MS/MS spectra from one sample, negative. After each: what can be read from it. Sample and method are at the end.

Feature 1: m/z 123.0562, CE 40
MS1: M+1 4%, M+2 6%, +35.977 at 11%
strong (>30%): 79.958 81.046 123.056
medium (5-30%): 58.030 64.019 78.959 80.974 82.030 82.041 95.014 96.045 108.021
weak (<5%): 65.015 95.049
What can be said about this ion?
Ion C6H7N2O-, likely [M-H]- of C6H8N2O; structure open. (p = 0.97). RT 2.9 min.
Candidates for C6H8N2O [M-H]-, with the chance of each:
N-[(E)-1-cyanoprop-1-en-2-yl]acetamide, CC(=O)NC(C)=CC#N 0.18
none of these 0.82
Fragment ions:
58.030 C2H4NO- (C4H3N lost)
64.019 C4H2N- (C2H5NO lost)
65.015 C3HN2- (C3H6O lost)
81.046 C4H5N2- (C2H2O lost)
82.030 C4H4NO- (C2H3N lost)
96.045 C5H6NO- (HCN lost)
123.056 C6H7N2O- (precursor)

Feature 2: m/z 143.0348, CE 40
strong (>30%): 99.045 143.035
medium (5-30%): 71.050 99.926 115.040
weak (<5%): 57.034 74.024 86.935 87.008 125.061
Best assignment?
Composition C6H7O4-; not identified further. (p = 1.00). RT 2.9 min.
Fragment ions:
71.050 C4H7O- (C2O3 lost)
99.045 C5H7O2- (CO2 lost)
115.040 C5H7O3- (CO lost)
143.035 C6H7O4- (precursor)

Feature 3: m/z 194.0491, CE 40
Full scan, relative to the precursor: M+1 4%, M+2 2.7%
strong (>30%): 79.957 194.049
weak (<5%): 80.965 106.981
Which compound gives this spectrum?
[M-H]- of C6H13NO4S: MES, O=S(=O)(O)CCN1CCOCC1. (p = 0.91). RT 2.9 min.
Candidates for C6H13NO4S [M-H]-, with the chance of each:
MES, O=S(=O)(O)CCN1CCOCC1 0.91
none of these 0.09
Fragment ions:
80.965 HO3S-
106.981 C2H3O3S- (C4H9NO lost)
194.049 C6H12NO4S- (precursor)

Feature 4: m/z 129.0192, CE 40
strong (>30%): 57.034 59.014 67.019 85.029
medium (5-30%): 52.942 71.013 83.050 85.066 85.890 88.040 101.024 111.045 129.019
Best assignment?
Composition C5H5O4-; not identified further. (p = 1.00). RT 3.0 min.
Fragment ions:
57.034 C3H5O- (C2O3 lost)
59.014 C2H3O2- (C3H2O2 lost)
67.019 C4H3O- (CH2O3 lost)
71.013 C3H3O2- (C2H2O2 lost)
85.029 C4H5O2- (CO2 lost)
101.024 C4H5O3- (CO lost)
129.019 C5H5O4- (precursor)

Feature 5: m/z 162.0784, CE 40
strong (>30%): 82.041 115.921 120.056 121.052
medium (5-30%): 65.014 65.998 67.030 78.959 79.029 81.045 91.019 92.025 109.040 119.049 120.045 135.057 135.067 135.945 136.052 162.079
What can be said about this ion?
Composition C7H8N5-; not identified further. (p = 1.00). RT 2.9 min.
Fragment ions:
65.014 C3HN2- (C4H7N3 lost)
67.030 C3H3N2- (C4H5N3 lost)
79.029 C4H3N2- (C3H5N3 lost)
81.045 C4H5N2- (C3H3N3 lost)
82.041 C3H4N3- (C4H4N2 lost)
92.025 C4H2N3- (C3H6N2 lost)
119.049 C6H5N3-•
120.056 C6H6N3- (CH2N2 lost)
121.052 C5H5N4- (C2H3N lost)
135.067 C6H7N4- (HCN lost)
162.079 C7H8N5- (precursor)

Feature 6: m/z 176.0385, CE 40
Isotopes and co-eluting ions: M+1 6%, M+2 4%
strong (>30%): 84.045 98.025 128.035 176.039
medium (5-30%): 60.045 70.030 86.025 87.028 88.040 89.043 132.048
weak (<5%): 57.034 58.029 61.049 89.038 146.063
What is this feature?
Ion C6H10NO3S-, likely [M-H]- of C6H11NO3S; structure open. Class: Carboxylic acids and derivatives. (p = 0.97). RT 3.0 min.
Candidates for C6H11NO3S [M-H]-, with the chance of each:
N-formyl-l-methionine, CSCCC(NC=O)C(=O)O 0.36
none of these 0.64
Fragment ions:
60.045 C2H6NO-
70.030 C3H4NO-
84.045 C4H6NO- (C2H4O2S lost)
86.025 C3H4NO2- (C3H6OS lost)
87.028 C4H7S- (C2H3NO3 lost)
88.040 C3H6NO2- (C3H4OS lost)
89.043 C4H9S- (C2HNO3 lost)
98.025 C4H4NO2- (C2H6OS lost)
128.035 C5H6NO3- (CH4S lost)
132.048 C5H10NOS- (CO2 lost)
176.039 C6H10NO3S- (precursor)

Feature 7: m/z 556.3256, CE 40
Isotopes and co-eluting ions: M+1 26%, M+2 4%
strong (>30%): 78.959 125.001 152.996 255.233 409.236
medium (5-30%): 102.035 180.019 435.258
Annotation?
The ion is best explained as C25H51NO10P-. RT 2.9 min.
Fragment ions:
78.959 O3P-
102.035 C7H4N-
125.001 C2H6O4P-
152.996 C3H6O5P-
255.233 C16H31O2-
409.236 C19H38O7P-

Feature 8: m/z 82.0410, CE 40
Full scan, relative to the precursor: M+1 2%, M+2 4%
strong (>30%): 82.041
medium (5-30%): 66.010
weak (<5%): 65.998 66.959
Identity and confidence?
Ion C3H4N3-, likely [M-H]- of C3H5N3; structure open. (p = 0.91). RT 2.9 min.

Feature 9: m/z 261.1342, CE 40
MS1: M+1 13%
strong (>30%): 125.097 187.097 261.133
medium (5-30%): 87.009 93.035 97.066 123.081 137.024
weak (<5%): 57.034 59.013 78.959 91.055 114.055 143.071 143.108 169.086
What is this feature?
Composition C12H21O6-; not identified further. Class: Hydroxy acids and derivatives. (p = 1.00). RT 2.9 min.
Fragment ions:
87.009 C3H3O3-
91.055 C7H7-
93.035 C6H5O-
97.066 C6H9O-
123.081 C8H11O-
125.097 C8H13O-
137.024 C7H5O3-
187.097 C9H15O4- (C3H6O2 lost)
261.133 C12H21O6- (precursor)

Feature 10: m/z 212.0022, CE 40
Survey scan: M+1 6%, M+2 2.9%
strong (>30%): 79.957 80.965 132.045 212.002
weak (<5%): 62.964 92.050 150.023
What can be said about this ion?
Neutral formula C8H7NO4S ([M-H]-); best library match Indoxyl sulfate, SMILES O=S(=O)(O)Oc1c[nH]c2ccccc12. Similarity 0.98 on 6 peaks. RT 3.0 min.
Fragment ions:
80.965 HO3S-
92.050 C6H6N-
132.045 C8H6NO- (*Oc1c[nH]c2ccccc12)
212.002 C8H6NO4S- (precursor)

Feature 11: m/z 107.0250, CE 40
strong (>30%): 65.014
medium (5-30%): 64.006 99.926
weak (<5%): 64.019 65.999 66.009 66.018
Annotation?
Ion C5H3N2O-, likely [M-H]- of C5H4N2O; structure open. (p = 0.94). RT 2.9 min.
Candidates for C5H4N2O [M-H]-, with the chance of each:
2-(1-hydroxyethylidene)propanedinitrile, CC(O)=C(C#N)C#N 0.12
5-methyl-1,2-oxazole-4-carbonitrile, Cc1oncc1C#N 0.04
none of these 0.84
Fragment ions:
65.014 C3HN2- (C2H2O lost)

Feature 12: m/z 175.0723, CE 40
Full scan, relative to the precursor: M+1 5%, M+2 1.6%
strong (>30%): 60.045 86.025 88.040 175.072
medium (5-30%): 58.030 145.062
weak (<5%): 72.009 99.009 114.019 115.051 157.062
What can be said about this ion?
Composition C6H11N2O4-; not identified further. (p = 1.00). RT 3.0 min.
Fragment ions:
58.030 C2H4NO-
60.045 C2H6NO-
86.025 C3H4NO2- (C3H7NO2 lost)
88.040 C3H6NO2- (C3H5NO2 lost)
145.062 C5H9N2O3- (CH2O lost)
175.072 C6H11N2O4- (precursor)

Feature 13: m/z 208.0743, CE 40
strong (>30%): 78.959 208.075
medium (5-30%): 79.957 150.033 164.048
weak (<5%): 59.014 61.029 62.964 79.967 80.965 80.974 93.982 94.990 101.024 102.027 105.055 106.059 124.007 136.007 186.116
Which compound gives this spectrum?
Ion C7H15NO4P-, likely [M-H]- of C7H16NO4P; structure open. (p = 0.97). RT 3.0 min.
Candidates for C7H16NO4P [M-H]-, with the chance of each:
CC1CN(CP(=O)(O)O)CC(C)O1 (in silico) 0.13
none of these 0.87
Fragment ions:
78.959 O3P-
150.033 C4H9NO3P- (C3H6O lost)
164.048 C5H11NO3P- (C2H4O lost)
208.075 C7H15NO4P- (precursor)

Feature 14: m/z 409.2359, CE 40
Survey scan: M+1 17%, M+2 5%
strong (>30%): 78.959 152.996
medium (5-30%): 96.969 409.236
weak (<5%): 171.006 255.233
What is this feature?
Composition C19H38O7P-; not identified further. (p = 1.00). RT 2.9 min.
Fragment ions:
78.959 O3P-
96.969 H2O4P-
152.996 C3H6O5P-
409.236 C19H38O7P- (precursor)

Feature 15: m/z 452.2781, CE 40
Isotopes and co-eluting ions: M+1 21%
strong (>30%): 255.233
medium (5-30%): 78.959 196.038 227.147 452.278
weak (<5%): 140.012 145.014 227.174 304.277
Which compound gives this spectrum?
[M-H]- of LPE 16:0, C21H44NO7P (rule-based lipid annotation). RT 2.9 min.
Fragment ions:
78.959 O3P-
140.012 C2H7NO4P-
196.038 C5H11NO5P-
255.233 C16H31O2-
452.278 C21H43NO7P- (precursor)

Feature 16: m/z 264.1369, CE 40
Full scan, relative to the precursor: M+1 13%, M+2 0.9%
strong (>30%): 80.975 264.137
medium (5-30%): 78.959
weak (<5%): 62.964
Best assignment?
Ion C11H23NO4P-, likely [M-H]- of C11H24NO4P; structure open. (p = 0.99). RT 2.9 min.
Candidates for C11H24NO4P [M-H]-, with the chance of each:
CCCCCCCCCCNC(=O)P(=O)(O)O (in silico) 0.14
none of these 0.86
Fragment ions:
78.959 O3P-
80.975 H2O3P-
264.137 C11H23NO4P- (precursor)

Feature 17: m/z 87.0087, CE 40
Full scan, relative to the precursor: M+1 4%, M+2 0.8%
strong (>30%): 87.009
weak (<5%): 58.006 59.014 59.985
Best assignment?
Composition C3H3O3-; not identified further. Possibly formed in the source. (p = 1.00). RT 2.9 min.
Fragment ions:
59.014 C2H3O2- (CO lost)
87.009 C3H3O3- (precursor)

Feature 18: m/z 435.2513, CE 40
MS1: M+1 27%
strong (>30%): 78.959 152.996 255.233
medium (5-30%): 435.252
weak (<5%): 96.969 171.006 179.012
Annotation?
C21H41O7P, [M-H]-: LPA 18:1 or an isomer (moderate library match). Double-bond position and branching are not determined. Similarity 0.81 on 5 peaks. RT 2.9 min.
Fragment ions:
78.959 O3P-
96.969 H2O4P-
152.996 C3H6O5P-
171.006 C3H8O6P-
435.252 C21H40O7P- (precursor)

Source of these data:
Instrument: Thermo Q Exactive HF-X Orbitrap
Study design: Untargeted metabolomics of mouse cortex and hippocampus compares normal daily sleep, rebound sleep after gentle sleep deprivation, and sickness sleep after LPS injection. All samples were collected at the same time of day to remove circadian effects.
Run details: run type: pooled QC; method: data-dependent MS/MS, negative mode; material: Brain; chromatography: HILIC; SeQuant ZIC- pHILIC (150 x 2.1mm,5um)
Data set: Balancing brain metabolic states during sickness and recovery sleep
